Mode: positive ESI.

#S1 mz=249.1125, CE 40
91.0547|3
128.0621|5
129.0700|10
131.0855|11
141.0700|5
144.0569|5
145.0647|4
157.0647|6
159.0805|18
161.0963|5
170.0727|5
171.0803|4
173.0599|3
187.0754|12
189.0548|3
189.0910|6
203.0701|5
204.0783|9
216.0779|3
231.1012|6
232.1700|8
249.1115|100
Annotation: Ion formula C14H17O4+; adduct and structure open. (p = 1.00). Eluted at 5.3 min.
Peak formulas, by exact mass: m/z 249.1115 C14H17O4+ (precursor); m/z 231.1012 C14H15O3+ (loss of H2O); m/z 216.0779 C13H12O3+•; m/z 204.0783 C12H12O3+•; m/z 203.0701 C12H11O3+ (loss of C2H6O); m/z 189.0910 C12H13O2+ (loss of C2H4O2); m/z 189.0548 C11H9O3+ (loss of C3H8O); m/z 187.0754 C12H11O2+ (loss of C2H6O2); m/z 173.0599 C11H9O2+ (loss of C3H8O2); m/z 171.0803 C12H11O+ (loss of C2H6O3); m/z 170.0727 C12H10O+•; m/z 161.0963 C11H13O+ (loss of C3H4O3); m/z 159.0805 C11H11O+ (loss of C3H6O3); m/z 157.0647 C11H9O+ (loss of C3H8O3); m/z 145.0647 C10H9O+; m/z 144.0569 C10H8O+•; m/z 141.0700 C11H9+; m/z 131.0855 C10H11+; m/z 129.0700 C10H9+; m/z 128.0621 C10H8+•; m/z 91.0547 C7H7+

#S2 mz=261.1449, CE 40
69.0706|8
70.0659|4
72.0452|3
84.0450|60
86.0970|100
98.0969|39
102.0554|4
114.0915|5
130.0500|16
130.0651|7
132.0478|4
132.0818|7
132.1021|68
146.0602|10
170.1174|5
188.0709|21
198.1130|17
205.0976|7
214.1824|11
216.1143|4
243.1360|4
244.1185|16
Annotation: Tentative: gamma-Glutamylleucine (C11H20N2O5, [M+H]+), CC(C)CC(NC(=O)CCC(N)C(=O)O)C(=O)O, or a close isomer. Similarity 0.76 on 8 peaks. Eluted at 5.3 min.
Peak formulas, by exact mass: m/z 244.1185 C11H18NO5+ (loss of NH3); m/z 198.1130 C10H16NO3+ (loss of CH5NO2); m/z 170.1174 C9H16NO2+ (loss of C2H5NO3); m/z 132.1021 C6H14NO2+; m/z 130.0500 C5H8NO3+; m/z 102.0554 C4H8NO2+; m/z 86.0970 C5H12N+; m/z 84.0450 C4H6NO+

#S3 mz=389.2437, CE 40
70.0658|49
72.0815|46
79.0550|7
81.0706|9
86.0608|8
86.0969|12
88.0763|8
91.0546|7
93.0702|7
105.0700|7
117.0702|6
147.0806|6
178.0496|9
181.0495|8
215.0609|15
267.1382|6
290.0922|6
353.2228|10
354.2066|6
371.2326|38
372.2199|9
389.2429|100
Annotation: Ion formula probably C22H33N2O4+. (p = 0.63). Eluted at 5.3 min.
Peak formulas, by exact mass: m/z 389.2429 C22H33N2O4+ (precursor); m/z 371.2326 C22H31N2O3+ (loss of H2O); m/z 354.2066 C22H28NO3+ (loss of H2O + NH3); m/z 353.2228 C22H29N2O2+ (loss of 2 H2O); m/z 181.0495 C9H9O4+; m/z 178.0496 C9H8NO3+; m/z 147.0806 C10H11O+; m/z 117.0702 C9H9+; m/z 105.0700 C8H9+; m/z 93.0702 C7H9+; m/z 91.0546 C7H7+; m/z 88.0763 C4H10NO+; m/z 86.0969 C5H12N+; m/z 86.0608 C4H8NO+; m/z 81.0706 C6H9+; m/z 79.0550 C6H7+; m/z 72.0815 C4H10N+; m/z 70.0658 C4H8N+

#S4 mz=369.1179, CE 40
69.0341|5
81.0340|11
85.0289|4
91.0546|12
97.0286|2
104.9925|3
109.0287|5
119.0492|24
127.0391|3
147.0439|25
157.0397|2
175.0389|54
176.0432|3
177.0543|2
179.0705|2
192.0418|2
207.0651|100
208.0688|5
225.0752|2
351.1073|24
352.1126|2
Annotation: Ion formula C17H21O9+; adduct and structure open. (p = 1.00). Eluted at 5.3 min.
Peak formulas, by exact mass: m/z 351.1073 C17H19O8+ (loss of H2O); m/z 207.0651 C11H11O4+; m/z 175.0389 C10H7O3+; m/z 147.0439 C9H7O2+; m/z 119.0492 C8H7O+; m/z 109.0287 C6H5O2+; m/z 91.0546 C7H7+; m/z 85.0289 C4H5O2+; m/z 81.0340 C5H5O+; m/z 69.0341 C4H5O+

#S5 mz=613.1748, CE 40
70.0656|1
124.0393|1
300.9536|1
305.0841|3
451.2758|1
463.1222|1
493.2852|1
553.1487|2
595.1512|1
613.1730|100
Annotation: Unassigned. Eluted at 5.3 min.

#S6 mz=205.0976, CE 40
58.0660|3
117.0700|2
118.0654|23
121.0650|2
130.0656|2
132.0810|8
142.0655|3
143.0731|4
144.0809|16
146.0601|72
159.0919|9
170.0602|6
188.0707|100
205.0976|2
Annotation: Putatively Tryptophan (C11H12N2O2, [M+H]+): NC(Cc1c[nH]c2ccccc12)C(=O)O The spectrum does not separate it from O=C(O)CNCc1c[nH]c2ccccc12. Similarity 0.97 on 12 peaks. Eluted at 5.4 min.
Peak formulas, by exact mass: m/z 205.0976 C11H13N2O2+ (precursor); m/z 188.0707 C11H10NO2+ (loss of NH3); m/z 170.0602 C11H8NO+ (loss of H2O + NH3); m/z 159.0919 C10H11N2+ (loss of CH2O2); m/z 146.0601 C9H8NO+ (loss of C2H5NO); m/z 144.0809 C10H10N+ (loss of CH3NO2); m/z 142.0655 C10H8N+ (loss of CH5NO2); m/z 132.0810 C9H10N+ (loss of C2H3NO2); m/z 130.0656 C9H8N+ (loss of C2H5NO2); m/z 118.0654 C8H8N+ (loss of C3H5NO2); m/z 117.0700 C9H9+ (loss of C2H4N2O2)

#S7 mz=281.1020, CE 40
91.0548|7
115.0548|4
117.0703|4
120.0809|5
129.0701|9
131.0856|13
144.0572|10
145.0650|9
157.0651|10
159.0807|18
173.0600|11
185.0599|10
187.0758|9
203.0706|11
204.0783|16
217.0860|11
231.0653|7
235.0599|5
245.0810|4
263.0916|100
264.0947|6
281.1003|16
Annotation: C14H17O6+; most likely C14H16O6 as [M+H]+. No structure assigned. (p = 0.96). Eluted at 5.4 min.
Peak formulas, by exact mass: m/z 281.1003 C14H17O6+ (precursor); m/z 263.0916 C14H15O5+ (loss of H2O); m/z 235.0599 C12H11O5+ (loss of C2H6O); m/z 231.0653 C13H11O4+ (loss of CH6O2); m/z 217.0860 C13H13O3+ (loss of CH2O2 + H2O); m/z 204.0783 C12H12O3+•; m/z 203.0706 C12H11O3+ (loss of C2H6O3); m/z 187.0758 C12H11O2+ (loss of C2H6O4); m/z 185.0599 C12H9O2+ (loss of C2H8O4); m/z 173.0600 C11H9O2+; m/z 159.0807 C11H11O+; m/z 157.0651 C11H9O+; m/z 145.0650 C10H9O+; m/z 131.0856 C10H11+; m/z 129.0701 C10H9+; m/z 115.0548 C9H7+; m/z 91.0548 C7H7+

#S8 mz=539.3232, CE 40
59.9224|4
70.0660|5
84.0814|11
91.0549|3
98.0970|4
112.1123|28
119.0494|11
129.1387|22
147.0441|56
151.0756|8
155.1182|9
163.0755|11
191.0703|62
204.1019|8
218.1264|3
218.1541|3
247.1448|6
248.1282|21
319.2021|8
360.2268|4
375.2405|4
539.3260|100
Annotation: C30H43N4O5+; most likely C30H42N4O5 as [M+H]+. No structure assigned. (p = 0.94). Eluted at 5.4 min.
Peak formulas, by exact mass: m/z 539.3260 C30H43N4O5+ (precursor); m/z 375.2405 C20H31N4O3+; m/z 319.2021 C18H27N2O3+; m/z 248.1282 C14H18NO3+; m/z 247.1448 C14H19N2O2+; m/z 218.1541 C14H20NO+; m/z 204.1019 C12H14NO2+; m/z 191.0703 C11H11O3+; m/z 163.0755 C10H11O2+; m/z 155.1182 C8H15N2O+; m/z 151.0756 C9H11O2+; m/z 147.0441 C9H7O2+; m/z 129.1387 C7H17N2+; m/z 119.0494 C8H7O+; m/z 112.1123 C7H14N+; m/z 98.0970 C6H12N+; m/z 91.0549 C7H7+; m/z 84.0814 C5H10N+; m/z 70.0660 C4H8N+
Chance of each structure for C30H42N4O5 [M+H]+: COc1ccc(C=CC(=O)N2CCCCNCCCNC(c3ccc(O)cc3)CC(=O)NCCC2)cc1OC (in silico) 0.13; something else 0.87

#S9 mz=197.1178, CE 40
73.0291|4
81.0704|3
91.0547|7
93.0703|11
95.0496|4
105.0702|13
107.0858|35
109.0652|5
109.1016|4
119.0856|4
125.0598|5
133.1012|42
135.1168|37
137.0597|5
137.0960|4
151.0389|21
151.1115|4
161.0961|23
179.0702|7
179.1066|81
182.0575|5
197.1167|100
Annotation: Neutral formula C11H16O3 ([M+H]+); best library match Loliolide, SMILES CC1(C)CC(O)CC2(C)OC(=O)C=C12. Regioisomers cannot be ruled out by MS2. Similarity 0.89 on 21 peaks. Eluted at 5.4 min.
Peak formulas, by exact mass: m/z 197.1167 C11H17O3+ (precursor); m/z 179.1066 C11H15O2+ (loss of H2O); m/z 161.0961 C11H13O+ (loss of 2 H2O); m/z 151.1115 C10H15O+ (loss of CH2O2); m/z 137.0960 C9H13O+ (loss of C2H4O2); m/z 137.0597 C8H9O2+ (loss of C3H8O); m/z 135.1168 C10H15+ (loss of CH2O3); m/z 133.1012 C10H13+ (loss of CH2O2 + H2O); m/z 119.0856 C9H11+ (loss of C2H6O3); m/z 109.1016 C8H13+ (loss of C3H4O3); m/z 109.0652 C7H9O+ (loss of C4H8O2); m/z 107.0858 C8H11+ (loss of C3H6O3); m/z 105.0702 C8H9+ (loss of C3H8O3); m/z 95.0496 C6H7O+; m/z 93.0703 C7H9+; m/z 91.0547 C7H7+; m/z 81.0704 C6H9+

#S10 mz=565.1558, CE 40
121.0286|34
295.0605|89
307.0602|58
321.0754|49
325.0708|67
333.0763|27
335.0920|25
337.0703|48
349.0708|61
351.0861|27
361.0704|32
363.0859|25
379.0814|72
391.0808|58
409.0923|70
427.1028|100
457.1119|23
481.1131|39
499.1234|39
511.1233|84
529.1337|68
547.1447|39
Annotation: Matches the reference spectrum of Isoschaftoside. Formula C26H28O14, ion [M+H]+, structure O=c1cc(-c2ccc(O)cc2)oc2c(C3OC(CO)C(O)C(O)C3O)c(O)c(C3OCC(O)C(O)C3O)c(O)c12. Could also be Schaftoside (O=c1cc(-c2ccc(O)cc2)oc2c(C3OCC(O)C(O)C3O)c(O)c(C3OC(CO)C(O)C(O)C3O)c(O)c12). Eluted at 5.5 min.
Peak formulas, by exact mass: m/z 547.1447 C26H27O13+ (loss of H2O); m/z 529.1337 C26H25O12+ (loss of 2 H2O); m/z 511.1233 C26H23O11+ (loss of 3 H2O); m/z 499.1234 C25H23O11+ (loss of CH6O3); m/z 481.1131 C25H21O10+ (loss of CH8O4); m/z 427.1028 C22H19O9+; m/z 351.0861 C20H15O6+; m/z 337.0703 C19H13O6+; m/z 335.0920 C20H15O5+; m/z 325.0708 C18H13O6+; m/z 321.0754 C19H13O5+; m/z 307.0602 C18H11O5+; m/z 295.0605 C17H11O5+; m/z 121.0286 C7H5O2+

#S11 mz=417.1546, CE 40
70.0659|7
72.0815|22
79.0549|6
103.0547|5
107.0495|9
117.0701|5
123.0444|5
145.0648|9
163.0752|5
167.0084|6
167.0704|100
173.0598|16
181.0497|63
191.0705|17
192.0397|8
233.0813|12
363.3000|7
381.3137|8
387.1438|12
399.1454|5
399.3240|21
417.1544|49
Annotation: Ion formula C22H25O8+; adduct and structure open. (p = 0.98). Eluted at 5.5 min.
Peak formulas, by exact mass: m/z 417.1544 C22H25O8+ (precursor); m/z 399.1454 C22H23O7+ (loss of H2O); m/z 387.1438 C21H23O7+ (loss of CH2O); m/z 233.0813 C13H13O4+; m/z 191.0705 C11H11O3+; m/z 181.0497 C9H9O4+; m/z 173.0598 C11H9O2+; m/z 167.0704 C9H11O3+; m/z 163.0752 C10H11O2+; m/z 145.0648 C10H9O+; m/z 123.0444 C7H7O2+; m/z 117.0701 C9H9+; m/z 107.0495 C7H7O+; m/z 103.0547 C8H7+; m/z 79.0549 C6H7+

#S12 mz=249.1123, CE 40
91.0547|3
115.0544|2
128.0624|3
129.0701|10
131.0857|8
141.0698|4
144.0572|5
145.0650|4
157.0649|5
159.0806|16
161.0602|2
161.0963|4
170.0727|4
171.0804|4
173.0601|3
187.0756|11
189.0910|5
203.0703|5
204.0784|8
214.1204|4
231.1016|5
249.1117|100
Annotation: Ion formula C14H17O4+; adduct and structure open. (p = 1.00). Eluted at 5.5 min.
Peak formulas, by exact mass: m/z 249.1117 C14H17O4+ (precursor); m/z 231.1016 C14H15O3+ (loss of H2O); m/z 204.0784 C12H12O3+•; m/z 203.0703 C12H11O3+ (loss of C2H6O); m/z 189.0910 C12H13O2+ (loss of C2H4O2); m/z 187.0756 C12H11O2+ (loss of C2H6O2); m/z 173.0601 C11H9O2+ (loss of C3H8O2); m/z 171.0804 C12H11O+ (loss of C2H6O3); m/z 170.0727 C12H10O+•; m/z 161.0963 C11H13O+ (loss of C3H4O3); m/z 161.0602 C10H9O2+ (loss of C4H8O2); m/z 159.0806 C11H11O+ (loss of C3H6O3); m/z 157.0649 C11H9O+ (loss of C3H8O3); m/z 145.0650 C10H9O+; m/z 144.0572 C10H8O+•; m/z 141.0698 C11H9+; m/z 131.0857 C10H11+; m/z 129.0701 C10H9+; m/z 128.0624 C10H8+•; m/z 115.0544 C9H7+; m/z 91.0547 C7H7+

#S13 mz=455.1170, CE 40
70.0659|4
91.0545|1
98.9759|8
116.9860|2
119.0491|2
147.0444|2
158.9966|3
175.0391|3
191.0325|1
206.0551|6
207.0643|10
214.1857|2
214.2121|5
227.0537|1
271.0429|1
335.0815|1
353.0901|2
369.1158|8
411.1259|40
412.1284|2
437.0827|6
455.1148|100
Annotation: C18H24NaO12+; most likely C18H24O12 as [M+Na]+. No structure assigned. (p = 0.98). Eluted at 5.5 min.
Peak formulas, by exact mass: m/z 455.1148 C18H24NaO12+ (precursor); m/z 411.1259 C17H24NaO10+ (loss of CO2); m/z 369.1158 C15H22NaO9+ (loss of C3H2O3); m/z 207.0643 C9H12NaO4+; m/z 206.0551 C9H11NaO4+•; m/z 175.0391 C10H7O3+; m/z 147.0444 C9H7O2+; m/z 119.0491 C8H7O+

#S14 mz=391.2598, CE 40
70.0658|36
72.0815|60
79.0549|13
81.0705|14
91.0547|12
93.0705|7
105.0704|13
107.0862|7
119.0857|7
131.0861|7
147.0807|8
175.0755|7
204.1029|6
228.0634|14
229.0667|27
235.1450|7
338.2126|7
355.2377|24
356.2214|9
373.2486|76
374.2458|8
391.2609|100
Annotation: Ion formula probably C22H35N2O4+. (p = 0.77). Eluted at 5.5 min.
Peak formulas, by exact mass: m/z 391.2609 C22H35N2O4+ (precursor); m/z 373.2486 C22H33N2O3+ (loss of H2O); m/z 356.2214 C22H30NO3+ (loss of H2O + NH3); m/z 355.2377 C22H31N2O2+ (loss of 2 H2O); m/z 338.2126 C22H28NO2+ (loss of 2 H2O + NH3); m/z 235.1450 C13H19N2O2+; m/z 204.1029 C12H14NO2+; m/z 175.0755 C11H11O2+; m/z 147.0807 C10H11O+; m/z 131.0861 C10H11+; m/z 119.0857 C9H11+; m/z 107.0862 C8H11+; m/z 105.0704 C8H9+; m/z 93.0705 C7H9+; m/z 91.0547 C7H7+; m/z 81.0705 C6H9+; m/z 79.0549 C6H7+; m/z 72.0815 C4H10N+; m/z 70.0658 C4H8N+

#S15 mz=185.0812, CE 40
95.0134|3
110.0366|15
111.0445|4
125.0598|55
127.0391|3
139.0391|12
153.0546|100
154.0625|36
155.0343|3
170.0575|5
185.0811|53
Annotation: Level 2: 3,4,5-Trimethoxyphenol | C9H12O4 | [M+H]+ | COc1cc(O)cc(OC)c1OC No standard was run, so an isomer is possible. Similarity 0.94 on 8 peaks. Eluted at 5.5 min.
Peak formulas, by exact mass: m/z 185.0811 C9H13O4+ (precursor); m/z 155.0343 C7H7O4+ (loss of C2H6); m/z 154.0625 C8H10O3+•; m/z 153.0546 C8H9O3+ (loss of CH4O); m/z 139.0391 C7H7O3+ (loss of C2H6O); m/z 127.0391 C6H7O3+ (loss of C3H6O); m/z 125.0598 C7H9O2+ (loss of C2H4O2); m/z 111.0445 C6H7O2+ (loss of C3H6O2); m/z 110.0366 C6H6O2+•

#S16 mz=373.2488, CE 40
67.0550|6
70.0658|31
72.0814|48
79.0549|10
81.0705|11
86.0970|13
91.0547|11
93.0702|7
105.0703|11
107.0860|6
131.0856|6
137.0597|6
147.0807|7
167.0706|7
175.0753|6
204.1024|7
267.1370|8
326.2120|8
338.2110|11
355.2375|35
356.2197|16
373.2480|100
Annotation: Ion formula C22H33N2O3+; adduct and structure open. (p = 0.99). Eluted at 5.5 min.
Peak formulas, by exact mass: m/z 373.2480 C22H33N2O3+ (precursor); m/z 355.2375 C22H31N2O2+ (loss of H2O); m/z 338.2110 C22H28NO2+ (loss of H2O + NH3); m/z 326.2120 C21H28NO2+ (loss of CH5NO); m/z 204.1024 C12H14NO2+; m/z 175.0753 C11H11O2+; m/z 167.0706 C9H11O3+; m/z 147.0807 C10H11O+; m/z 137.0597 C8H9O2+; m/z 131.0856 C10H11+; m/z 107.0860 C8H11+; m/z 105.0703 C8H9+; m/z 93.0702 C7H9+; m/z 91.0547 C7H7+; m/z 86.0970 C5H12N+; m/z 81.0705 C6H9+; m/z 79.0549 C6H7+; m/z 72.0814 C4H10N+; m/z 70.0658 C4H8N+; m/z 67.0550 C5H7+

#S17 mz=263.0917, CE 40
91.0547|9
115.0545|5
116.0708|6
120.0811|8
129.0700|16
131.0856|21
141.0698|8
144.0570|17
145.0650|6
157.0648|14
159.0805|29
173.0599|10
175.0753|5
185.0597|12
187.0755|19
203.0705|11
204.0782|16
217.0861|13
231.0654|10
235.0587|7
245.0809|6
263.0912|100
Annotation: Precursor ion composition C14H15O5+; no structure assigned. Eluted at 5.6 min.
Peak formulas, by exact mass: m/z 263.0912 C14H15O5+ (precursor); m/z 245.0809 C14H13O4+ (loss of H2O); m/z 231.0654 C13H11O4+ (loss of CH4O); m/z 217.0861 C13H13O3+ (loss of CH2O2); m/z 204.0782 C12H12O3+•; m/z 203.0705 C12H11O3+ (loss of C2H4O2); m/z 187.0755 C12H11O2+ (loss of C2H4O3); m/z 185.0597 C12H9O2+ (loss of C2H6O3); m/z 175.0753 C11H11O2+ (loss of C3H4O3); m/z 173.0599 C11H9O2+ (loss of C3H6O3); m/z 159.0805 C11H11O+; m/z 157.0648 C11H9O+; m/z 145.0650 C10H9O+; m/z 144.0570 C10H8O+•; m/z 141.0698 C11H9+; m/z 131.0856 C10H11+; m/z 129.0700 C10H9+; m/z 115.0545 C9H7+; m/z 91.0547 C7H7+

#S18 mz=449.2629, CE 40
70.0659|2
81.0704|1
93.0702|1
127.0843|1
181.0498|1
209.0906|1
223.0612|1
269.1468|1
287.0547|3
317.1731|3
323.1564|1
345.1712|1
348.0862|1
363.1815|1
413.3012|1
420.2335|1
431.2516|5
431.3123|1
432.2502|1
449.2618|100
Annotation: Ion formula C22H38N2NaO6+; adduct and structure open. This ion alone may not settle the call. (p = 0.97). Eluted at 5.6 min.
Peak formulas, by exact mass: m/z 449.2618 C22H38N2NaO6+ (precursor); m/z 431.2516 C22H36N2NaO5+ (loss of H2O); m/z 317.1731 C17H26NaO4+; m/z 269.1468 C11H22N2NaO4+; m/z 223.0612 C11H11O5+; m/z 209.0906 C8H14N2NaO3+; m/z 181.0498 C9H9O4+; m/z 127.0843 C4H12N2NaO+; m/z 93.0702 C7H9+; m/z 81.0704 C6H9+; m/z 70.0659 C4H8N+

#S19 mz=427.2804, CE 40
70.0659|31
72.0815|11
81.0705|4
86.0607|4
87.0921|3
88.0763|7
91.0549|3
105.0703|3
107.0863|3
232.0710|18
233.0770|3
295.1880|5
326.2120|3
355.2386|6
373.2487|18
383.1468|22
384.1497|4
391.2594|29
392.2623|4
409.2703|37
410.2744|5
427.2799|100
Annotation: Ion formula C22H39N2O6+; adduct and structure open. (p = 0.99). Eluted at 5.6 min.
Peak formulas, by exact mass: m/z 427.2799 C22H39N2O6+ (precursor); m/z 409.2703 C22H37N2O5+ (loss of H2O); m/z 391.2594 C22H35N2O4+ (loss of 2 H2O); m/z 373.2487 C22H33N2O3+ (loss of 3 H2O); m/z 355.2386 C22H31N2O2+ (loss of H8O4); m/z 326.2120 C21H28NO2+; m/z 295.1880 C12H27N2O6+; m/z 107.0863 C8H11+; m/z 105.0703 C8H9+; m/z 91.0549 C7H7+; m/z 88.0763 C4H10NO+; m/z 87.0921 C4H11N2+; m/z 86.0607 C4H8NO+; m/z 81.0705 C6H9+; m/z 72.0815 C4H10N+; m/z 70.0659 C4H8N+

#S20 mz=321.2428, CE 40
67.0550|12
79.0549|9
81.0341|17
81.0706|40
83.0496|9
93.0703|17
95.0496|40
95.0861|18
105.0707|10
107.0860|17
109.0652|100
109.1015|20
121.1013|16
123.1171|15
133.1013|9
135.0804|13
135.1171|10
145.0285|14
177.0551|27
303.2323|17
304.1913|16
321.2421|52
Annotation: C20H33O3+; most likely C20H32O3 as [M+H]+. No structure assigned. (p = 0.81). Eluted at 5.6 min.
Peak formulas, by exact mass: m/z 321.2421 C20H33O3+ (precursor); m/z 303.2323 C20H31O2+ (loss of H2O); m/z 135.1171 C10H15+; m/z 135.0804 C9H11O+; m/z 133.1013 C10H13+; m/z 123.1171 C9H15+; m/z 121.1013 C9H13+; m/z 109.1015 C8H13+; m/z 109.0652 C7H9O+; m/z 107.0860 C8H11+; m/z 105.0707 C8H9+; m/z 95.0861 C7H11+; m/z 95.0496 C6H7O+; m/z 93.0703 C7H9+; m/z 83.0496 C5H7O+; m/z 81.0706 C6H9+; m/z 81.0341 C5H5O+; m/z 79.0549 C6H7+; m/z 67.0550 C5H7+

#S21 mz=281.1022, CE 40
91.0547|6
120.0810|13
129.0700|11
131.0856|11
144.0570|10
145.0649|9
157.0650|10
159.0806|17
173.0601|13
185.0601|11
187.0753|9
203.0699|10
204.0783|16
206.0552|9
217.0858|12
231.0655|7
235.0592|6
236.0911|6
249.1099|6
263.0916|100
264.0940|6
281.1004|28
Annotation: Best formula C14H16O6 as [M+H]+; not identified further. Eluted at 5.6 min.
Peak formulas, by exact mass: m/z 281.1004 C14H17O6+ (precursor); m/z 263.0916 C14H15O5+ (loss of H2O); m/z 231.0655 C13H11O4+ (loss of CH6O2); m/z 217.0858 C13H13O3+ (loss of CH2O2 + H2O); m/z 204.0783 C12H12O3+•; m/z 203.0699 C12H11O3+ (loss of C2H6O3); m/z 187.0753 C12H11O2+ (loss of C2H6O4); m/z 185.0601 C12H9O2+ (loss of C2H8O4); m/z 173.0601 C11H9O2+; m/z 159.0806 C11H11O+; m/z 157.0650 C11H9O+; m/z 145.0649 C10H9O+; m/z 131.0856 C10H11+; m/z 129.0700 C10H9+; m/z 91.0547 C7H7+

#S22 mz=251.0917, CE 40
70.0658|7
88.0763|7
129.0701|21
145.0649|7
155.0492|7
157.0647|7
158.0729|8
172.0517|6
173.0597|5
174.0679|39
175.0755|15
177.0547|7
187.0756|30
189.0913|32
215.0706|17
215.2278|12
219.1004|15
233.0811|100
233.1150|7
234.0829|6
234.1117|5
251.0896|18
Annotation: C13H15O5+; most likely C13H14O5 as [M+H]+. No structure assigned. (p = 0.93). Eluted at 5.6 min.
Peak formulas, by exact mass: m/z 251.0896 C13H15O5+ (precursor); m/z 233.0811 C13H13O4+ (loss of H2O); m/z 215.0706 C13H11O3+ (loss of 2 H2O); m/z 189.0913 C12H13O2+ (loss of CH2O3); m/z 187.0756 C12H11O2+ (loss of CH2O2 + H2O); m/z 177.0547 C10H9O3+ (loss of C3H6O2); m/z 175.0755 C11H11O2+ (loss of C2H4O3); m/z 174.0679 C11H10O2+•; m/z 173.0597 C11H9O2+ (loss of C2H6O3); m/z 157.0647 C11H9O+ (loss of C2H6O4); m/z 155.0492 C11H7O+ (loss of C2H8O4); m/z 145.0649 C10H9O+; m/z 129.0701 C10H9+
Chance of each structure for C13H14O5 [M+H]+: Citrinin, CC1=C2C(=COC(C)C2C)C(=O)C(C(=O)O)=C1O 0.06; Clearanol H, C=C1OC(=O)c2c(O)cc(OC)c(CO)c2C1C 0.04; something else 0.90

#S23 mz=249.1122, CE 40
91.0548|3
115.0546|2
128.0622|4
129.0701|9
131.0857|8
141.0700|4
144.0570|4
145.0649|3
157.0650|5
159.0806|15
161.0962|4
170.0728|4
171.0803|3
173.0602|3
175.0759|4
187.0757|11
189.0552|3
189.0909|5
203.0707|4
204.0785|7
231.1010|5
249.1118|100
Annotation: Ion formula C14H17O4+; adduct and structure open. (p = 1.00). Eluted at 5.7 min.
Peak formulas, by exact mass: m/z 249.1118 C14H17O4+ (precursor); m/z 204.0785 C12H12O3+•; m/z 203.0707 C12H11O3+ (loss of C2H6O); m/z 189.0909 C12H13O2+ (loss of C2H4O2); m/z 189.0552 C11H9O3+ (loss of C3H8O); m/z 187.0757 C12H11O2+ (loss of C2H6O2); m/z 175.0759 C11H11O2+ (loss of C3H6O2); m/z 173.0602 C11H9O2+ (loss of C3H8O2); m/z 171.0803 C12H11O+ (loss of C2H6O3); m/z 170.0728 C12H10O+•; m/z 161.0962 C11H13O+ (loss of C3H4O3); m/z 159.0806 C11H11O+ (loss of C3H6O3); m/z 157.0650 C11H9O+ (loss of C3H8O3); m/z 145.0649 C10H9O+; m/z 144.0570 C10H8O+•; m/z 141.0700 C11H9+; m/z 131.0857 C10H11+; m/z 129.0701 C10H9+; m/z 128.0622 C10H8+•; m/z 115.0546 C9H7+; m/z 91.0548 C7H7+

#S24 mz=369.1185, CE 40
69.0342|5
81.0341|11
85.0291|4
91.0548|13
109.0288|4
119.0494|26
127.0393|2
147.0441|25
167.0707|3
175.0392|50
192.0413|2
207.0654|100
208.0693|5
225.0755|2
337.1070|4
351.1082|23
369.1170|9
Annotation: Ion formula C17H21O9+; adduct and structure open. (p = 1.00). Eluted at 5.7 min.
Peak formulas, by exact mass: m/z 369.1170 C17H21O9+ (precursor); m/z 351.1082 C17H19O8+ (loss of H2O); m/z 207.0654 C11H11O4+; m/z 175.0392 C10H7O3+; m/z 147.0441 C9H7O2+; m/z 119.0494 C8H7O+; m/z 109.0288 C6H5O2+; m/z 91.0548 C7H7+; m/z 85.0291 C4H5O2+; m/z 81.0341 C5H5O+; m/z 69.0342 C4H5O+

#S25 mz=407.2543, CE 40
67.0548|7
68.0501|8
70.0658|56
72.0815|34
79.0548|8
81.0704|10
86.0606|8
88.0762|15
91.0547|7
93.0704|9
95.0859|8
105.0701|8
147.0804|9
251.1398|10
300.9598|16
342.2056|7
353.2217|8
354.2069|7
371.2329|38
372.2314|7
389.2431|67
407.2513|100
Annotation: Unassigned. Eluted at 5.7 min.

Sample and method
Organism: Triticum aestivum
Instrument: Thermo Q Exactive HF-X Orbitrap
Method: positive polarity, C18
Strain: Zhoumai 22
Material: grain
Extract: 80% methanol
This injection: chromatography: Reversed phase; Thermo Hypersil GOLD C18 (100 x 2.1mm, 1.9um); cultivar: ZM22
Dataset: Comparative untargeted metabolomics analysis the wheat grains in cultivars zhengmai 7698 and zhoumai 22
